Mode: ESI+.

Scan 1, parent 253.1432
Main peaks [over 25%] at m/z 85.028 [C4H5O2+]; 123.116 [C9H15+]; 207.138 [C13H19O2+]; 225.148 [C13H21O3+]; 235.133 [C14H19O3+].
Other peaks [up to 25%] at m/z 92.107; 151.112 [C10H15O+]; 169.122 [C10H17O2+]; 192.214; 235.168.
Result: The ion is C14H21O4+. (p = 0.96). RT = 6.9 min

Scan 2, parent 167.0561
Main peaks [over 25%] at m/z 110.034 [C4H4N3O+]; 124.050 [C5H6N3O+]; 149.045 [C6H5N4O+].
Other peaks [up to 25%] at m/z 53.895; 53.905; 53.914; 123.066 [C5H7N4+]; 142.061; 150.029 [C6H4N3O2+]; 167.056 [precursor].
Result: Likely formula C6H6N4O2 ([M+H]+, ion C6H7N4O2+). (p = 0.91). RT = 2.0 min.
Structure candidates for C6H6N4O2 [M+H]+, most likely first: 0.25 3-Methylxanthine, Cn1c(=O)[nH]c(=O)c2[nH]cnc21; 0.13 1-Methylxanthine, Cn1c(=O)[nH]c2nc[nH]c2c1=O; 0.06 2-methoxy-1,7-dihydropurin-6-one, COc1nc2nc[nH]c2c(=O)[nH]1; 0.56 none of these

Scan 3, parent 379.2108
Main peaks [over 25%] at m/z 223.132 [C13H19O3+]; 267.174 [C19H23O+]; 297.184 [C20H25O2+]; 343.190 [C21H27O4+].
Other peaks [up to 25%] at m/z 121.064 [C8H9O+]; 268.182 [C19H24O+•]; 269.190 [C19H25O+]; 279.174 [C20H23O+]; 325.179 [C21H25O3+]; 361.200 [C21H29O5+].
Result: The ion is C21H31O6+. Class: Steroids and steroid derivatives. (p = 1.00). RT = 7.3 min

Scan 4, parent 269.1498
Main peaks [over 25%] at m/z 123.080 [C8H11O+]; 129.065 [C5H9N2O2+]; 252.122 [C13H18NO4+].
Other peaks [up to 25%] at m/z 130.049 [C5H8NO3+]; 143.030; 147.076 [C5H11N2O3+]; 185.117 [C10H17O3+]; 224.128 [C12H18NO3+]; 251.139 [C13H19N2O3+]; 251.167.
Result: Best ion formula, uncertain: C13H21N2O4+. (p = 0.77). RT = 6.0 min

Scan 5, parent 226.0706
Main peaks [over 25%] at m/z 151.039 [C8H7O3+].
Other peaks [up to 25%] at m/z 53.898; 53.901; 53.909; 53.913; 53.924; 53.926; 53.929; 53.931; 209.081.
Result: The ion is C10H12NO5+. Class: Carboxylic acids and derivatives. (p = 0.99). RT = 4.1 min

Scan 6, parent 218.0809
Main peaks [over 25%] at m/z 172.075 [C11H10NO+].
Other peaks [up to 25%] at m/z 53.897; 53.904; 53.906; 53.911; 53.921; 53.923; 53.926; 53.944; 53.956.
Result: Likely formula C12H11NO3 ([M+H]+, ion C12H12NO3+). (p = 0.93). RT = 5.6 min

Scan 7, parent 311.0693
Main peaks [over 25%] at m/z 162.022 [C5H8NO3S+]; 269.058 [C11H13N2O4S+]; 293.058 [C13H13N2O4S+].
Other peaks [up to 25%] at m/z 130.049 [C5H8NO3+]; 180.011 [C8H6NO2S+]; 206.027 [C10H8NO2S+]; 234.021 [C11H8NO3S+]; 251.047 [C11H11N2O3S+]; 265.064 [C12H13N2O3S+]; 294.043 [C13H12NO5S+].
Result: Likely formula C13H14N2O5S ([M+H]+, ion C13H15N2O5S+). (p = 0.92). RT = 4.4 min

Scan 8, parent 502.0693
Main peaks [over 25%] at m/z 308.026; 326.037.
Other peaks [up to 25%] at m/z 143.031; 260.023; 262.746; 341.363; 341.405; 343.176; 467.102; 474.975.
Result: No annotation. RT = 3.9 min

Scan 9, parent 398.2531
Main peaks [over 25%] at m/z 173.132 [C13H17+]; 183.116 [C14H15+]; 201.127 [C14H17O+]; 219.137 [C14H19O2+]; 237.148 [C14H21O3+].
Other peaks [up to 25%] at m/z 131.085 [C10H11+]; 135.080 [C9H11O+]; 141.070 [C11H9+]; 191.143 [C13H19O+]; 341.372.
Result: The ion is C21H36NO6+. (p = 0.98). RT = 7.2 min

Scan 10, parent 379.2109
Main peaks [over 25%] at m/z 267.174 [C19H23O+]; 285.184 [C19H25O2+]; 343.190 [C21H27O4+].
Other peaks [up to 25%] at m/z 185.096; 249.163 [C19H21+]; 295.168 [C20H23O2+]; 313.180 [C20H25O3+]; 325.179 [C21H25O3+]; 341.417; 361.199 [C21H29O5+].
Result: Likely formula C21H30O6 ([M+H]+, ion C21H31O6+). Class: Steroids and steroid derivatives. (p = 0.97). RT = 6.4 min.
Structure candidates for C21H30O6 [M+H]+, most likely first: 0.24 6-beta-Hydroxycortisol, CC12CCC(=O)C=C1C(O)CC1C2C(O)CC2(C)C1CCC2(O)C(=O)CO; 0.17 18-hydroxycortisol, CC12CCC(=O)C=C1CCC1C2C(O)CC2(CO)C1CCC2(O)C(=O)CO; 0.08 CC12C=CC(=O)CC1(O)CCC1C2C(O)CC2(C)C1CCC2(O)C(=O)CO; 0.07 CC12CCC(=O)C=C1CC(O)C1C2C(O)CC2(C)C1CCC2(O)C(=O)CO; 0.05 CC12CCC(=O)C=C1CCC1C2C(O)CC2(C)C1CCC2(O)C(=O)C(O)O; 0.39 none of these

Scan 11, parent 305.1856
Main peaks [over 25%] at m/z 166.086 [C9H12NO2+]; 180.101 [C10H14NO2+].
Other peaks [up to 25%] at m/z 124.075; 138.091; 143.030; 168.102 [C9H14NO2+]; 245.164 [C15H21N2O+]; 287.175 [C17H23N2O2+].
Result: The ion is C17H25N2O3+. (p = 0.98). RT = 6.0 min

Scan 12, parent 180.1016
Main peaks [over 25%] at m/z 105.033 [C7H5O+]; 120.080 [C8H10N+]; 136.112 [C9H14N+]; 138.091 [C8H12NO+]; 162.055; 162.091 [C10H12NO+].
Other peaks [up to 25%] at m/z 53.894; 53.896; 53.941; 121.088 [C8H11N+•].
Result: Likely formula C10H13NO2 ([M+H]+, ion C10H14NO2+). (p = 0.90). RT = 6.9 min

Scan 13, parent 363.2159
Main peaks [over 25%] at m/z 163.111 [C11H15O+]; 171.116 [C13H15+]; 267.174 [C19H23O+]; 285.184 [C19H25O2+]; 309.184 [C21H25O2+]; 327.195 [C21H27O3+]; 345.205 [C21H29O4+].
Other peaks [up to 25%] at m/z 249.163 [C19H21+]; 291.174 [C21H23O+]; 297.184 [C20H25O2+].
Result: Likely formula C21H30O5 ([M+H]+, ion C21H31O5+). Class: Steroids and steroid derivatives. (p = 0.97). RT = 6.9 min.
Structure candidates for C21H30O5 [M+H]+, most likely first: 0.18 CC12CCC(=O)C=C1CCC1C2C(=O)CC2(C)C1CCC2(O)C(O)CO; 0.08 CC12CCC(=O)C=C1CCC1C2C(O)CC23COC(O)(CO)C2CCC13; 0.06 CC12CCC(=O)C=C1CCC1C2C(O)CC2(C)C1CCC21OC1(O)CO; 0.05 CC12CCC(=O)C=C1CCC1C2C(=O)CC2(C)C(C(O)CO)CCC12O; 0.63 none of these

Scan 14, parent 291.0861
Main peaks [over 25%] at m/z 245.094; 247.096 [C14H15O4+]; 255.065 [C15H11O4+]; 273.075 [C15H13O5+].
Other peaks [up to 25%] at m/z 128.838; 143.028; 163.075 [C10H11O2+]; 175.075 [C11H11O2+]; 229.086; 262.755.
Result: The ion is C15H15O6+. (p = 0.97). RT = 5.6 min

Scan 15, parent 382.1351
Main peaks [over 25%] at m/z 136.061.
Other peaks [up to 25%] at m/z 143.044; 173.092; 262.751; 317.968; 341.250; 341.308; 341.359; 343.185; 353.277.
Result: No confident match or formula. RT = 2.2 min

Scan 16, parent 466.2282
Main peaks [over 25%] at m/z 202.082 [C7H12N3O4+]; 301.150 [C12H21N4O5+].
Other peaks [up to 25%] at m/z 191.774; 265.154 [C14H21N2O3+]; 273.156 [C11H21N4O4+]; 341.346; 341.379; 343.189; 448.218 [C21H30N5O6+]; 449.201 [C21H29N4O7+].
Result: Likely formula C21H31N5O7 ([M+H]+, ion C21H32N5O7+). Class: Polypeptides. (p = 0.95). RT = 5.1 min

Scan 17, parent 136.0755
Main peaks [over 25%] at m/z 118.065 [C8H8N+].
Other peaks [up to 25%] at m/z 53.893; 53.902; 53.905; 53.912; 53.925; 53.937; 53.951; 94.065 [C6H8N+]; 119.049 [C8H7O+].
Result: The ion is C8H10NO+. (p = 1.00). RT = 2.0 min

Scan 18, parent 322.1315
Main peaks [over 25%] at m/z 215.073 [C10H15O3S+]; 286.110 [C13H20NO4S+]; 305.105 [C13H21O6S+].
Other peaks [up to 25%] at m/z 183.101 [C10H15O3+]; 233.084 [C10H17O4S+]; 259.100 [C12H19O4S+]; 269.084 [C13H17O4S+]; 276.126 [C12H22NO4S+]; 287.094 [C13H19O5S+]; 304.120 [C13H22NO5S+].
Result: Likely formula C13H23NO6S ([M+H]+, ion C13H24NO6S+). Class: Carboxylic acids and derivatives. (p = 0.99). RT = 5.1 min

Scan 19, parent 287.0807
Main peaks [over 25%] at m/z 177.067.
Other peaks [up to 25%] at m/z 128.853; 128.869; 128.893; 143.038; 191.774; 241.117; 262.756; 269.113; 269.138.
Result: Unknown. RT = 4.6 min

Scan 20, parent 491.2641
Main peaks [over 25%] at m/z 297.221 [C21H29O+]; 315.231 [C21H31O2+].
Other peaks [up to 25%] at m/z 197.131; 215.142 [C15H19O+]; 269.227; 279.210 [C21H27+]; 341.401; 455.242; 467.123; 473.252 [C27H37O7+].
Result: The ion is C27H39O8+. (p = 0.99). RT = 6.5 min

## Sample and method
Source: Homo sapiens
Acquired on: LTQ Orbitrap
This injection: time: 360 min; material: urine; treatment: bilberry (Vaccinium myrtillus) supplement; method: positive ionization, DDA, LTQ Orbitrap
Project: FBMN Bilberry Blueberry Intervention Human Trial Urine
MassIVE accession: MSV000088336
